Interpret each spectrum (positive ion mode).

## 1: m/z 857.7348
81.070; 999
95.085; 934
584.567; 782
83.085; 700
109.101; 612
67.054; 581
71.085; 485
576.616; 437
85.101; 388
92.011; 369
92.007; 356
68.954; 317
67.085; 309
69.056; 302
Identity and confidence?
Tentative composition C53H102KO5+. RT 27.5 min. Collision energy 30.
Peak assignments: 109.101 = C8H13+; 95.085 = C7H11+; 85.101 = C6H13+; 83.085 = C6H11+; 81.070 = C6H9+; 71.085 = C5H11+; 67.054 = C5H7+

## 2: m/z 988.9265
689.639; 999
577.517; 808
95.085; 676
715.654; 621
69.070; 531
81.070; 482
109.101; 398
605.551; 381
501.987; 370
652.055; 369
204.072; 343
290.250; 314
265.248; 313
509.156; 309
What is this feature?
triacylglycerol; TG 60:2; C63H118O6; [M+NH4]+. RT 29.2 min. Collision energy 30.
Peak assignments: 605.551 = C39H73O4+; 577.517 = C37H69O4+; 109.101 = C8H13+; 95.085 = C7H11+; 81.070 = C6H9+; 69.070 = C5H9+

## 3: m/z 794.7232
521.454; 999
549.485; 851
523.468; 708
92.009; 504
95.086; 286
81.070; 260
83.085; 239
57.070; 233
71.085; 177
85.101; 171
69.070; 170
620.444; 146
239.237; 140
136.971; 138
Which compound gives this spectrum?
Level 3: TG 46:1 | C49H92O6 | [M+NH4]+. RT 28.6 min. Collision energy 30.
Peak assignments: 549.485 = C35H65O4+; 521.454 = C33H61O4+; 239.237 = C16H31O+; 95.086 = C7H11+; 85.101 = C6H13+; 83.085 = C6H11+; 81.070 = C6H9+; 71.085 = C5H11+; 69.070 = C5H9+; 57.070 = C4H9+

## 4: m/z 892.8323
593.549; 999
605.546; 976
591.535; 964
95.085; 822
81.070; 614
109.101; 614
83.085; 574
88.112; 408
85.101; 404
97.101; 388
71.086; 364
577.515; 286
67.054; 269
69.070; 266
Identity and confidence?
Composition C56H110NO6+; not identified further. Class: Glycerolipids. Estimated probability 1.00. RT 27.2 min. Collision energy 30.
Peak assignments: 593.549 = C38H73O4+; 591.535 = C38H71O4+; 109.101 = C8H13+; 97.101 = C7H13+; 95.085 = C7H11+; 85.101 = C6H13+; 83.085 = C6H11+; 81.070 = C6H9+; 71.086 = C5H11+; 69.070 = C5H9+; 67.054 = C5H7+

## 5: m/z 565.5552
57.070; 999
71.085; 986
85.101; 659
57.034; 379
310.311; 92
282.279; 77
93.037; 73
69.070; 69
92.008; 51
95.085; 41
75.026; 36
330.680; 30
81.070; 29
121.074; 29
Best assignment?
Ion C37H73O3+; neutral C37H72O3, RDBE 2; structure open. RT 28.5 min. Collision energy 30.
Peak assignments: 95.085 = C7H11+; 85.101 = C6H13+; 71.085 = C5H11+; 69.070 = C5H9+; 57.070 = C4H9+; 57.034 = C3H5O+

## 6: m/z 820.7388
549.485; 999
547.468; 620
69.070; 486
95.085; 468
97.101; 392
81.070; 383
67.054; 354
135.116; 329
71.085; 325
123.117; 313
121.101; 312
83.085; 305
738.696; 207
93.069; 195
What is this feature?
Composition C51H98NO6+; not identified further. Class: Glycerolipids. Estimated probability 1.00. RT 30.5 min. Collision energy 30.
Peak assignments: 738.696 = C46H92NO5+ (C5H6O lost); 549.485 = C35H65O4+; 135.116 = C10H15+; 123.117 = C9H15+; 121.101 = C9H13+; 97.101 = C7H13+; 95.085 = C7H11+; 93.069 = C7H9+; 83.085 = C6H11+; 81.070 = C6H9+; 71.085 = C5H11+; 69.070 = C5H9+; 67.054 = C5H7+

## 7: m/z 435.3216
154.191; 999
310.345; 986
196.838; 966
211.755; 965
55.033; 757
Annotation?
No annotation. RT 28.4 min. Collision energy 30.

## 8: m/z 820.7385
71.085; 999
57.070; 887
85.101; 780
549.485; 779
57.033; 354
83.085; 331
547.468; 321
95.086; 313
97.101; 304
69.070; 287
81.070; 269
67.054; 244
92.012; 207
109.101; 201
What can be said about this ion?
Composition C51H98NO6+; not identified further. Class: Glycerolipids. Estimated probability 0.99. RT 27.6 min. Collision energy 30.
Peak assignments: 549.485 = C35H65O4+; 109.101 = C8H13+; 97.101 = C7H13+; 95.086 = C7H11+; 85.101 = C6H13+; 83.085 = C6H11+; 81.070 = C6H9+; 71.085 = C5H11+; 69.070 = C5H9+; 67.054 = C5H7+; 57.070 = C4H9+; 57.033 = C3H5O+

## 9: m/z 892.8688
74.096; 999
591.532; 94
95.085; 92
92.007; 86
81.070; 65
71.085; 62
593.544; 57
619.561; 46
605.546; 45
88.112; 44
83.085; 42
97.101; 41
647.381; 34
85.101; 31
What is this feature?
Composition C57H114NO5+; not identified further. Class: Glycerolipids. Estimated probability 0.94. RT 27.5 min. Collision energy 30.
Peak assignments: 97.101 = C7H13+; 95.085 = C7H11+; 83.085 = C6H11+; 81.070 = C6H9+; 71.085 = C5H11+

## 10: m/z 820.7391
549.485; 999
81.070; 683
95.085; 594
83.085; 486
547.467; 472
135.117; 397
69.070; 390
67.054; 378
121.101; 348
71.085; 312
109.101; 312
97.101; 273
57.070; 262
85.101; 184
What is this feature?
Ion C51H98NO6+, likely [M+NH4]+ of C51H94O6; structure open. Class: Glycerolipids. Estimated probability 0.97. RT 28.1 min. Collision energy 30.
Peak assignments: 549.485 = C35H65O4+; 135.117 = C10H15+; 121.101 = C9H13+; 109.101 = C8H13+; 97.101 = C7H13+; 95.085 = C7H11+; 85.101 = C6H13+; 83.085 = C6H11+; 81.070 = C6H9+; 71.085 = C5H11+; 69.070 = C5H9+; 67.054 = C5H7+; 57.070 = C4H9+

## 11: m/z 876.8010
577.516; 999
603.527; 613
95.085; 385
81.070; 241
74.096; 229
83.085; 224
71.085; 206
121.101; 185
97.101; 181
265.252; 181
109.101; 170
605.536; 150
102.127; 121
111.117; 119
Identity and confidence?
Composition C55H106NO6+; not identified further. Class: Glycerolipids. Estimated probability 1.00. RT 27.7 min. Collision energy 30.
Peak assignments: 605.536 = C38H71NO4+•; 577.516 = C37H69O4+; 265.252 = C18H33O+; 121.101 = C9H13+; 111.117 = C8H15+; 109.101 = C8H13+; 97.101 = C7H13+; 95.085 = C7H11+; 83.085 = C6H11+; 81.070 = C6H9+; 71.085 = C5H11+

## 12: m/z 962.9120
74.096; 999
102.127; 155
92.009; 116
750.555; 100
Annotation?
Composition C61H120NO6+; not identified further. Class: Glycerolipids. Estimated probability 0.97. RT 27.9 min. Collision energy 30.

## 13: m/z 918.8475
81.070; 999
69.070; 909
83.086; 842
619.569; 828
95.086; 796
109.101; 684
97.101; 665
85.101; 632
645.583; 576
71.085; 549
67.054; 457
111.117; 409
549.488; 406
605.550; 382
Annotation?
Composition C58H112NO6+; not identified further. Class: Glycerolipids. Estimated probability 1.00. RT 27.3 min. Collision energy 30.
Peak assignments: 605.550 = C39H73O4+; 111.117 = C8H15+; 109.101 = C8H13+; 97.101 = C7H13+; 95.086 = C7H11+; 85.101 = C6H13+; 83.086 = C6H11+; 81.070 = C6H9+; 71.085 = C5H11+; 69.070 = C5H9+; 67.054 = C5H7+

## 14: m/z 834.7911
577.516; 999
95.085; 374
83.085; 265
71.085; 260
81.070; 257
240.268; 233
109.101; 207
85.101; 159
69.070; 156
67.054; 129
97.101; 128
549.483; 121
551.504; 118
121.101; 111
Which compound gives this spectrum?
Composition C53H104NO5+; not identified further. Class: Glycerolipids. Estimated probability 0.99. RT 27.2 min. Collision energy 30.
Peak assignments: 577.516 = C37H69O4+; 240.268 = C16H34N+; 121.101 = C9H13+; 109.101 = C8H13+; 97.101 = C7H13+; 95.085 = C7H11+; 85.101 = C6H13+; 83.085 = C6H11+; 81.070 = C6H9+; 71.085 = C5H11+; 69.070 = C5H9+; 67.054 = C5H7+

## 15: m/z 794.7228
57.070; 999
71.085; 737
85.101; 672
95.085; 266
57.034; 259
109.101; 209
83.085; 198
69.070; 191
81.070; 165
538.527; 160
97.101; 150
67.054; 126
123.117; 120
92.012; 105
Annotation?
Tentative composition C49H96NO6+. RT 27.6 min. Collision energy 30.
Peak assignments: 123.117 = C9H15+; 109.101 = C8H13+; 97.101 = C7H13+; 95.085 = C7H11+; 85.101 = C6H13+; 83.085 = C6H11+; 81.070 = C6H9+; 71.085 = C5H11+; 69.070 = C5H9+; 67.054 = C5H7+; 57.070 = C4H9+; 57.034 = C3H5O+

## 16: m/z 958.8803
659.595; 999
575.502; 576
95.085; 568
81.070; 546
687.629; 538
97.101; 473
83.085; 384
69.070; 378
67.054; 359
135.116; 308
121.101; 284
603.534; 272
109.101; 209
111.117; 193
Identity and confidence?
Level 3: TG 58:3 | C61H112O6 | [M+NH4]+. Sum composition; the individual chains are not resolved. RT 27.6 min. Collision energy 30.
Peak assignments: 687.629 = C45H83O4+; 659.595 = C43H79O4+; 603.534 = C39H71O4+; 575.502 = C37H67O4+; 135.116 = C10H15+; 121.101 = C9H13+; 111.117 = C8H15+; 109.101 = C8H13+; 97.101 = C7H13+; 95.085 = C7H11+; 83.085 = C6H11+; 81.070 = C6H9+; 69.070 = C5H9+; 67.054 = C5H7+

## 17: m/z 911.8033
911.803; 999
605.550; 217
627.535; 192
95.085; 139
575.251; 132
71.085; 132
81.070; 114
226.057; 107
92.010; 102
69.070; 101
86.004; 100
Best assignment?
Tentative composition C57H108NaO6+. RT 27.9 min. Collision energy 30.
Peak assignments: 911.803 = precursor; 605.550 = C39H73O4+; 95.085 = C7H11+; 81.070 = C6H9+; 71.085 = C5H11+; 69.070 = C5H9+

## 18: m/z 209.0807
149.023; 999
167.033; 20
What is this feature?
Ion C11H13O4+, likely [M+H]+ of C11H12O4; structure open. Class: Benzene and substituted derivatives. Estimated probability 1.00. RT 28.7 min. Collision energy 30.
Ranked candidates for C11H12O4 [M+H]+: 2-propoxycarbonylbenzoic acid, CCCOC(=O)c1ccccc1C(=O)O (0.27); other (0.73)
Peak assignments: 149.023 = C8H5O3+ (C3H8O lost)

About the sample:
Organism: Mus musculus
Acquired on: Thermo Q Exactive Orbitrap
Preparation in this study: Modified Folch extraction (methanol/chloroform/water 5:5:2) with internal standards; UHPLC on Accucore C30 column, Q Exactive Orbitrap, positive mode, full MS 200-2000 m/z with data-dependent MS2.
Strain: 3T3-L1
Treatment: iso-FA 16:0[D7] tracer
Dose: 100 uM
Time: 96 h
Material: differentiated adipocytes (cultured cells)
Genotype: Bckdha knockout
Cobalamin: 500 nM
Dataset: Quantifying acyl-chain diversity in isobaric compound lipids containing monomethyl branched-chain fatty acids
